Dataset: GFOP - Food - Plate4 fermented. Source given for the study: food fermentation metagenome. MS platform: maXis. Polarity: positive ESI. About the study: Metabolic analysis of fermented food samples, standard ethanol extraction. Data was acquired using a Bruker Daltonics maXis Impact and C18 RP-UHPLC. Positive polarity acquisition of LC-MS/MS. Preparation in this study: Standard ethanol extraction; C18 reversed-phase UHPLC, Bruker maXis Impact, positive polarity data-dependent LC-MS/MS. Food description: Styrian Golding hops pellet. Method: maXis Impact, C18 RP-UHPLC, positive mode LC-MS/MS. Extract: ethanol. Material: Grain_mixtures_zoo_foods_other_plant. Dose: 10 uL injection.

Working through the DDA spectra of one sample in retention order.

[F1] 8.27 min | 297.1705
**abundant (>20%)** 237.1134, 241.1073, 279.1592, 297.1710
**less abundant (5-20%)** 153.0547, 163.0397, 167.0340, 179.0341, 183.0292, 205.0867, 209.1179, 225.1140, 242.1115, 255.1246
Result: Best ion formula, uncertain: C16H25O5+. Estimated probability 0.79.
Annotated peaks: 297.1710 C16H25O5+ (precursor); 279.1592 C16H23O4+ (H2O lost); 255.1246 C13H19O5+ (C3H6 lost); 241.1073 C12H17O5+ (C4H8 lost); 237.1134 C13H17O4+ (C3H8O lost); 225.1140 C12H17O4+ (C4H8O lost); 209.1179 C12H17O3+ (C4H8O2 lost); 183.0292 C8H7O5+; 167.0340 C8H7O4+; 163.0397 C9H7O3+; 153.0547 C8H9O3+

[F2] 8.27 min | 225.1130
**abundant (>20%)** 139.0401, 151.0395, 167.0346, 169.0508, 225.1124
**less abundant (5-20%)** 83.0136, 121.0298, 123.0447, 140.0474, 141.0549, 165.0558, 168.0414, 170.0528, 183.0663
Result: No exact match. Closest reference: phlorisovalerophenone, CC(C)CC(=O)c1c(O)cc(O)cc1O ([M+H]+ 211.0965), shifted by +14.0157 (+CH2). (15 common, 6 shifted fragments) That gives C12H16O4 ([M+H]+). Treat the relationship as a lead only.
Annotated peaks: 225.1124 C12H17O4+ (precursor); 183.0663 C9H11O4+ (C3H6 lost); 169.0508 C8H9O4+ (C4H8 lost); 167.0346 C8H7O4+ (C4H10 lost); 165.0558 C9H9O3+ (C3H8O lost); 151.0395 C8H7O3+ (C4H10O lost); 141.0549 C7H9O3+ (C5H8O lost); 139.0401 C7H7O3+ (C5H10O lost); 123.0447 C7H7O2+; 121.0298 C7H5O2+

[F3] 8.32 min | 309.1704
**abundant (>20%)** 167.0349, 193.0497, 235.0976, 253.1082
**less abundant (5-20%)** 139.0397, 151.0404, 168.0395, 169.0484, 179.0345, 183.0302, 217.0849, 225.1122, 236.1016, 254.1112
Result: C17H25O5+; most likely C17H24O5 as [M+H]+. No structure assigned. Estimated probability 0.97.
Annotated peaks: 253.1082 C13H17O5+ (C4H8 lost); 235.0976 C13H15O4+ (C4H10O lost); 225.1122 C12H17O4+ (C5H8O lost); 193.0497 C10H9O4+; 183.0302 C8H7O5+; 179.0345 C9H7O4+; 167.0349 C8H7O4+; 151.0404 C8H7O3+; 139.0397 C7H7O3+

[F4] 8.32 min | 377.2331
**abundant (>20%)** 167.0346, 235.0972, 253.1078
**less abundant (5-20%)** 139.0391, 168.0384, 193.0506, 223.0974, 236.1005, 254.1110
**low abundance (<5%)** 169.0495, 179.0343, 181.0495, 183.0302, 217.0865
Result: C22H33O5+; most likely C22H32O5 as [M+H]+. No structure assigned. Estimated probability 0.87.
Annotated peaks: 253.1078 C13H17O5+; 235.0972 C13H15O4+; 223.0974 C12H15O4+; 193.0506 C10H9O4+; 183.0302 C8H7O5+; 179.0343 C9H7O4+; 167.0346 C8H7O4+; 139.0391 C7H7O3+
Chance of each structure for C22H32O5 [M+H]+: CC(C)=CCC1=C(O)C(O)(CC=C(C)C)C(=O)C(C(=O)CCC(C)C)=C1O, p=0.18; CCCCCC(=O)C1=C(O)C(CC=C(C)C)=C(O)C(O)(CC=C(C)C)C1=O, p=0.05; CCC(C)CC(=O)C1=C(O)C(CC=C(C)C)=C(O)C(O)(CC=C(C)C)C1=O, p=0.04; not listed, p=0.73

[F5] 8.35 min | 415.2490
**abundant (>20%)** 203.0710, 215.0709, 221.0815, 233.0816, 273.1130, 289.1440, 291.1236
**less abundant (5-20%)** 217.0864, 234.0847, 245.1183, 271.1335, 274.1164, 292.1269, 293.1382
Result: C25H35O5+; most likely C25H34O5 as [M+H]+. No structure assigned. Estimated probability 0.98.
Annotated peaks: 291.1236 C16H19O5+; 289.1440 C17H21O4+; 273.1130 C16H17O4+; 271.1335 C17H19O3+; 245.1183 C15H17O3+; 233.0816 C13H13O4+; 221.0815 C12H13O4+; 217.0864 C13H13O3+; 215.0709 C13H11O3+; 203.0710 C12H11O3+
Chance of each structure for C25H34O5 [M+H]+: CC(C)=CCC1=C2OC(C(C)(C)O)=CC2(CC=C(C)C)C(=O)C(C(=O)C(C)C)=C1O (in silico), p=0.10; not listed, p=0.90

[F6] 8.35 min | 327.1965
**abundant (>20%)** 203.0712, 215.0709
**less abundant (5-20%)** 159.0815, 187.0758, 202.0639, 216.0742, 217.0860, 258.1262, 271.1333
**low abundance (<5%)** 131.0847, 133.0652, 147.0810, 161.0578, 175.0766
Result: The ion is C21H27O3+. Estimated probability 0.99.
Annotated peaks: 271.1333 C17H19O3+ (C4H8 lost); 217.0860 C13H13O3+; 215.0709 C13H11O3+; 203.0712 C12H11O3+; 202.0639 C12H10O3+•; 187.0758 C12H11O2+; 159.0815 C11H11O+

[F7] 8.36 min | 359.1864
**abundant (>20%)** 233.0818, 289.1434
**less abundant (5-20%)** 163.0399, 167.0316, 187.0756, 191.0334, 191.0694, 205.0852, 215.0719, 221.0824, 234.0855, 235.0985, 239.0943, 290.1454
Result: The ion is C21H27O5+. Estimated probability 0.94.
Annotated peaks: 289.1434 C17H21O4+ (C4H6O lost); 235.0985 C13H15O4+; 233.0818 C13H13O4+; 221.0824 C12H13O4+; 215.0719 C13H11O3+; 187.0756 C12H11O2+; 163.0399 C9H7O3+

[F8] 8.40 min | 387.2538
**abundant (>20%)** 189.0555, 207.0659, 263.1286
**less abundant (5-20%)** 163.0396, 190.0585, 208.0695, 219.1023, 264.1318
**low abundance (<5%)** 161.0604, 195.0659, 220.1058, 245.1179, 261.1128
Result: C24H35O4+; most likely C24H34O4 as [M+H]+. No structure assigned. Estimated probability 0.94.
Annotated peaks: 263.1286 C15H19O4+; 219.1023 C13H15O3+; 207.0659 C11H11O4+; 189.0555 C11H9O3+; 163.0396 C9H7O3+

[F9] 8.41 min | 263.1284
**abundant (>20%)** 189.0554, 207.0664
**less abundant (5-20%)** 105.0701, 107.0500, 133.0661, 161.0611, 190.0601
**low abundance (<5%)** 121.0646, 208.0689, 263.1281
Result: The ion is C15H19O4+. Estimated probability 1.00. Co-elutes with F8, which gives this ion as a fragment: possibly formed in the source.
Annotated peaks: 263.1281 C15H19O4+ (precursor); 207.0664 C11H11O4+ (C4H8 lost); 189.0554 C11H9O3+ (C4H10O lost); 161.0611 C10H9O2+; 133.0661 C9H9O+; 107.0500 C7H7O+; 105.0701 C8H9+

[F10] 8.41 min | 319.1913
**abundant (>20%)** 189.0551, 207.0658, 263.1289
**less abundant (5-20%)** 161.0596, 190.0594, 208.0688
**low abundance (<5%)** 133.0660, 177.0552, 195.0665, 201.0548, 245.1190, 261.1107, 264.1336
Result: C19H27O4+; most likely C19H26O4 as [M+H]+. No structure assigned. Estimated probability 0.97.
Annotated peaks: 263.1289 C15H19O4+ (C4H8 lost); 207.0658 C11H11O4+; 189.0551 C11H9O3+; 161.0596 C10H9O2+
Chance of each structure for C19H26O4 [M+H]+: COc1c(CC=C(C)C)c(O)c(CC=C(C)C)c(O)c1C(C)=O, p=0.13; COc1c(CC=C(C)C)c(O)c(C(C)=O)c(O)c1CC=C(C)C, p=0.04; not listed, p=0.83

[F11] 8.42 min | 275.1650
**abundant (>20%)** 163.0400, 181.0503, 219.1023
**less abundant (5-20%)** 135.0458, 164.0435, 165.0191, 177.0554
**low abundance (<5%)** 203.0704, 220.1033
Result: C17H23O3+; most likely C17H22O3 as [M+H]+. No structure assigned. Estimated probability 0.93.
Annotated peaks: 219.1023 C13H15O3+ (C4H8 lost); 177.0554 C10H9O3+ (C7H14 lost); 163.0400 C9H7O3+
Chance of each structure for C17H22O3 [M+H]+: Nervogenic acid, CC(C)=CCc1cc(C(=O)O)cc(CC=C(C)C)c1O, p=0.24; 3,4-dihydroxy-2,5-bis(3-methylbut-2-enyl)benzaldehyde, CC(C)=CCc1cc(C=O)c(CC=C(C)C)c(O)c1O, p=0.05; 2,4-dihydroxy-3,5-bis(3-methylbut-2-enyl)benzaldehyde, CC(C)=CCc1cc(C=O)c(O)c(CC=C(C)C)c1O (in silico), p=0.04; not listed, p=0.67

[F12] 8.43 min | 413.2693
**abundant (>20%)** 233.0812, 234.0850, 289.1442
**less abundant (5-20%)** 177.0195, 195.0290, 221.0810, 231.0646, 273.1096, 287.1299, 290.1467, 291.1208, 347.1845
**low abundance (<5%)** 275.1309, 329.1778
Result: The ion is C26H37O4+. Another ion of the same compound would help confirm this. Estimated probability 0.95.
Annotated peaks: 329.1778 C20H25O4+ (C6H12 lost); 289.1442 C17H21O4+; 287.1299 C17H19O4+; 233.0812 C13H13O4+; 221.0810 C12H13O4+; 177.0195 C9H5O4+

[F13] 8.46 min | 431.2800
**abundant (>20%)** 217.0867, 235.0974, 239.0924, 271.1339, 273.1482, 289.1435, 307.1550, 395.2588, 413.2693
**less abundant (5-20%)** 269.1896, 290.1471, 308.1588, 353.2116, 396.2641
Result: C26H39O5+; most likely C26H38O5 as [M+H]+. No structure assigned. Estimated probability 0.98.
Annotated peaks: 413.2693 C26H37O4+ (H2O lost); 395.2588 C26H35O3+ (2 H2O lost); 353.2116 C23H29O3+ (C3H10O2 lost); 307.1550 C17H23O5+; 289.1435 C17H21O4+; 271.1339 C17H19O3+; 239.0924 C12H15O5+; 235.0974 C13H15O4+; 217.0867 C13H13O3+

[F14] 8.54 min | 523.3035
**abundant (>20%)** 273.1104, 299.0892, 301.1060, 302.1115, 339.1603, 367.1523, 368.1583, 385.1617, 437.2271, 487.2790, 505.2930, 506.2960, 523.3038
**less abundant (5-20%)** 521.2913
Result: C30H44NaO6+; most likely C30H44O6 as [M+Na]+. No structure assigned. Estimated probability 0.93.
Annotated peaks: 523.3038 C30H44NaO6+ (precursor); 505.2930 C30H42NaO5+ (H2O lost); 367.1523 C20H24NaO5+; 339.1603 C21H23O4+; 301.1060 C15H18NaO5+; 299.0892 C15H16NaO5+; 273.1104 C14H18NaO4+

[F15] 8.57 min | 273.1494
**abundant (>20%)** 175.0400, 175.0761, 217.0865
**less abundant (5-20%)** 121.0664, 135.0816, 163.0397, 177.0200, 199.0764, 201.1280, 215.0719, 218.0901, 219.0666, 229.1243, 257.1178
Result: The ion is C17H21O3+. Estimated probability 1.00.
Annotated peaks: 257.1178 C16H17O3+ (CH4 lost); 229.1243 C15H17O2+ (C2H4O lost); 217.0865 C13H13O3+ (C4H8 lost); 215.0719 C13H11O3+ (C4H10 lost); 201.1280 C14H17O+ (C3H4O2 lost); 199.0764 C13H11O2+ (C4H10O lost); 175.0761 C11H11O2+ (C6H10O lost); 175.0400 C10H7O3+ (C7H14 lost); 163.0397 C9H7O3+; 135.0816 C9H11O+; 121.0664 C8H9O+

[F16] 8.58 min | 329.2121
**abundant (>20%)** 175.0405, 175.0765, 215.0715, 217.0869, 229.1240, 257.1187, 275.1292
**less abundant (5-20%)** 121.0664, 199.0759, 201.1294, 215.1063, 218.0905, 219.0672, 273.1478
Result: The ion is C21H29O3+. Estimated probability 0.96.
Annotated peaks: 257.1187 C16H17O3+ (C5H12 lost); 229.1240 C15H17O2+; 217.0869 C13H13O3+; 215.0715 C13H11O3+; 201.1294 C14H17O+; 199.0759 C13H11O2+; 175.0765 C11H11O2+; 175.0405 C10H7O3+
Chance of each structure for C21H28O3 [M+H]+: COc1c(CC=C(C)C)c(O)c2c(c1CC=C(C)C)OC(C)=CC2, p=0.10; not listed, p=0.90

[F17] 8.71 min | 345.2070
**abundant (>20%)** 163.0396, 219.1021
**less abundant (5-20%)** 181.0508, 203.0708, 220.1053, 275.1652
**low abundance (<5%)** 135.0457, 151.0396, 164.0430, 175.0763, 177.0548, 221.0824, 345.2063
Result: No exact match. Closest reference: Cannabigerolic acid, CCCCCc1cc(O)c(CC=C(C)CCC=C(C)C)c(O)c1C(=O)O ([M+H-H2O]+ 343.2268), shifted by +1.9793 (+O -CH2). (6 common, 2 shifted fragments) That gives C21H29O4+. The scaffold is a hypothesis.
Annotated peaks: 345.2063 C21H29O4+ (precursor); 221.0824 C12H13O4+; 219.1021 C13H15O3+; 177.0548 C10H9O3+; 175.0763 C11H11O2+; 163.0396 C9H7O3+; 151.0396 C8H7O3+; 135.0457 C8H7O2+

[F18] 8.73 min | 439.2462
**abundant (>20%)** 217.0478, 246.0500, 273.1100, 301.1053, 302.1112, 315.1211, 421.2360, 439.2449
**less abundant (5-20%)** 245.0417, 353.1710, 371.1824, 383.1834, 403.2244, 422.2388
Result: C25H36NaO5+; most likely C25H36O5 as [M+Na]+. No structure assigned. Estimated probability 0.93.
Annotated peaks: 439.2449 C25H36NaO5+ (precursor); 421.2360 C25H34NaO4+ (H2O lost); 383.1834 C21H28NaO5+ (C4H8 lost); 315.1211 C16H20NaO5+; 301.1053 C15H18NaO5+; 273.1100 C14H18NaO4+; 246.0500 C11H11NaO5+•; 217.0478 C10H10NaO4+
Chance of each structure for C25H36O5 [M+Na]+: CC(C)=CCC1(O)C(=O)C(CC=C(C)C)(CC=C(C)C)C(=O)C(C(=O)C(C)C)=C1O, p=0.12; Colupox a, CC(C)=CCC1(CC=C(C)C)C(=O)C(C(=O)C(C)C)=C2OC(C(C)(C)O)CC2=C1O, p=0.08; not listed, p=0.80

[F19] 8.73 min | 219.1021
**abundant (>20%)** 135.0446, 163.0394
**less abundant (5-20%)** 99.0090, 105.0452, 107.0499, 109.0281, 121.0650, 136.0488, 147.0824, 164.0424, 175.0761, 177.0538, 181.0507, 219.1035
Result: The ion is C13H15O3+. Estimated probability 1.00.
Annotated peaks: 219.1035 C13H15O3+ (precursor); 175.0761 C11H11O2+ (C2H4O lost); 163.0394 C9H7O3+ (C4H8 lost); 135.0446 C8H7O2+ (C5H8O lost); 121.0650 C8H9O+ (C5H6O2 lost); 109.0281 C6H5O2+; 107.0499 C7H7O+; 99.0090 C4H3O3+

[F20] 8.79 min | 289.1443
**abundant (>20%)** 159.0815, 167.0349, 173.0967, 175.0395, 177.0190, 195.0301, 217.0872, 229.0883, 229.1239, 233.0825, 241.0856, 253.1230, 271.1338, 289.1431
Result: The ion is C17H21O4+. Estimated probability 1.00.
Annotated peaks: 289.1431 C17H21O4+ (precursor); 271.1338 C17H19O3+ (H2O lost); 253.1230 C17H17O2+ (2 H2O lost); 233.0825 C13H13O4+ (C4H8 lost); 229.1239 C15H17O2+ (C2H4O2 lost); 217.0872 C13H13O3+ (C4H8O lost); 177.0190 C9H5O4+; 175.0395 C10H7O3+; 173.0967 C12H13O+; 167.0349 C8H7O4+; 159.0815 C11H11O+

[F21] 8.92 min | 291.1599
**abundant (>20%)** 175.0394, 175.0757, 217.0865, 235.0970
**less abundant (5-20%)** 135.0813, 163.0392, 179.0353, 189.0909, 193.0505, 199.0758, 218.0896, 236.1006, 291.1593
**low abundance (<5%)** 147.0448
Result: C17H23O4+; most likely C17H22O4 as [M+H]+. No structure assigned. Estimated probability 0.94.
Annotated peaks: 291.1593 C17H23O4+ (precursor); 235.0970 C13H15O4+ (C4H8 lost); 217.0865 C13H13O3+ (C4H10O lost); 193.0505 C10H9O4+ (C7H14 lost); 179.0353 C9H7O4+; 175.0757 C11H11O2+; 175.0394 C10H7O3+; 163.0392 C9H7O3+; 147.0448 C9H7O2+; 135.0813 C9H11O+

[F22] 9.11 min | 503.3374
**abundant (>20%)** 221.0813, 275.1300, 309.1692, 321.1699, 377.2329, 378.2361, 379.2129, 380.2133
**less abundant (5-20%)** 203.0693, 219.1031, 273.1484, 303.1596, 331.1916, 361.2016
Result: C30H47O6+; most likely C30H46O6 as [M+H]+. No structure assigned. Estimated probability 0.92.
Annotated peaks: 379.2129 C21H31O6+; 377.2329 C22H33O5+; 361.2016 C21H29O5+; 331.1916 C20H27O4+; 321.1699 C18H25O5+; 303.1596 C18H23O4+; 275.1300 C16H19O4+; 221.0813 C12H13O4+; 219.1031 C13H15O3+

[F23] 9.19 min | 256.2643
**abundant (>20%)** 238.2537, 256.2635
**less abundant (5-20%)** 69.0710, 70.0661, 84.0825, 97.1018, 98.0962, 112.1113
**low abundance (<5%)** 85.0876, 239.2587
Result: C16H34NO+; most likely C16H33NO as [M+H]+. No structure assigned. Estimated probability 0.96.
Annotated peaks: 256.2635 C16H34NO+ (precursor); 238.2537 C16H32N+ (H2O lost); 98.0962 C6H12N+; 97.1018 C7H13+; 70.0661 C4H8N+; 69.0710 C5H9+

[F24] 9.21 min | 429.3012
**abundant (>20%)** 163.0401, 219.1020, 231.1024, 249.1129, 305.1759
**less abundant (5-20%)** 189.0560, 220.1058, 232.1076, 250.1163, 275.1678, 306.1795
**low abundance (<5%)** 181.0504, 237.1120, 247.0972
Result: C27H41O4+; most likely C27H40O4 as [M+H]+. No structure assigned. Estimated probability 0.96.
Annotated peaks: 305.1759 C18H25O4+; 249.1129 C14H17O4+; 231.1024 C14H15O3+; 219.1020 C13H15O3+; 189.0560 C11H9O3+; 163.0401 C9H7O3+
